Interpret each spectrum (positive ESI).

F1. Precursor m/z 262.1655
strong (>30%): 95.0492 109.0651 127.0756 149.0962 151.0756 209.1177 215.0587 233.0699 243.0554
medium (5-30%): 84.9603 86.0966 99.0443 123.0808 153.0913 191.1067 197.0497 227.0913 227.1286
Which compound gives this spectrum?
Composition C12H24NO5+; not identified further. Confidence 0.99. tR 1.2 min.
Peaks:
  227.1286 C12H19O4+
  209.1177 C12H17O3+
  191.1067 C12H15O2+
  153.0913 C9H13O2+
  151.0756 C9H11O2+
  149.0962 C10H13O+
  127.0756 C7H11O2+
  109.0651 C7H9O+
  99.0443 C5H7O2+
  95.0492 C6H7O+

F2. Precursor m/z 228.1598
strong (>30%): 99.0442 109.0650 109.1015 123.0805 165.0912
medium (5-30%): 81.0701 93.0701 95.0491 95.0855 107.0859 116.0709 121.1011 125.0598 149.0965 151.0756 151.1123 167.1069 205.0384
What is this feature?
Composition C12H22NO3+; not identified further. Confidence 0.96. tR 1.2 min.
Peaks:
  167.1069 C10H15O2+
  165.0912 C10H13O2+
  151.1123 C10H15O+
  151.0756 C9H11O2+
  149.0965 C10H13O+
  125.0598 C7H9O2+
  109.1015 C8H13+
  109.0650 C7H9O+
  107.0859 C8H11+
  99.0442 C5H7O2+
  95.0855 C7H11+
  95.0491 C6H7O+
  93.0701 C7H9+
  81.0701 C6H9+

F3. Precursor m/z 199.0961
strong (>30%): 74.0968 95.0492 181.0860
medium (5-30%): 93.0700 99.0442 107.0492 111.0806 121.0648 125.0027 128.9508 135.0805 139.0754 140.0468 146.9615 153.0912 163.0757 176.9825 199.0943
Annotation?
Ion C10H15O4+, likely [M+H]+ of C10H14O4; structure open. Confidence 0.95. tR 1.3 min.
Possible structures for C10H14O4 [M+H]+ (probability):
  1-(2-methyl-5-oxooxolan-2-yl)pentane-1,4-dione, CC(=O)CCC(=O)C1(C)CCC(=O)O1: 26%
  none of these: 74%
Peaks:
  199.0943 C10H15O4+ (precursor)
  181.0860 C10H13O3+
  163.0757 C10H11O2+
  153.0912 C9H13O2+
  140.0468 C7H8O3+•
  139.0754 C8H11O2+
  135.0805 C9H11O+
  121.0648 C8H9O+
  111.0806 C7H11O+
  107.0492 C7H7O+
  99.0442 C5H7O2+
  95.0492 C6H7O+
  93.0700 C7H9+

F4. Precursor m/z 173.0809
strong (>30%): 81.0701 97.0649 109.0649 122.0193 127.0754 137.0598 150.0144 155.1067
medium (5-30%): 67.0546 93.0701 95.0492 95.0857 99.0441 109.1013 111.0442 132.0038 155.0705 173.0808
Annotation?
Composition C8H13O4+; not identified further. Confidence 0.99. tR 1.4 min.
Peaks:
  173.0808 C8H13O4+ (precursor)
  155.0705 C8H11O3+
  137.0598 C8H9O2+
  127.0754 C7H11O2+
  111.0442 C6H7O2+
  109.0649 C7H9O+
  99.0441 C5H7O2+
  97.0649 C6H9O+
  95.0857 C7H11+
  95.0492 C6H7O+
  93.0701 C7H9+
  81.0701 C6H9+
  67.0546 C5H7+

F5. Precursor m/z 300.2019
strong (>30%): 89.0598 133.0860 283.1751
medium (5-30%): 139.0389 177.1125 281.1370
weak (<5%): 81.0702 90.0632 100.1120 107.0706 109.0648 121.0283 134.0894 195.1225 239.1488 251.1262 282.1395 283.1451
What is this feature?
Hexaethylene glycol, OCCOCCOCCOCCOCCOCCO; C12H26O7, [M+NH4]+. No standard was run. Class: Organooxygen compounds. Confidence 0.93. tR 1.4 min.
Possible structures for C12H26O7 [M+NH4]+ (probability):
  Hexaethylene glycol, OCCOCCOCCOCCOCCOCCO: 93%
  none of these: 7%
Peaks:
  283.1751 C12H27O7+
  139.0389 C7H7O3+
  121.0283 C7H5O2+
  89.0598 C4H9O2+

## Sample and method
Organism or sample type: Homo sapiens
Mass spectrometer: Q Exactive
Material: nasal cavity
Method: C18 positive ESI, Q Exactive
Clinical group: healthy
Extract: ethanol-water (9:1)
Study: Amerindians UrbanizationGradient
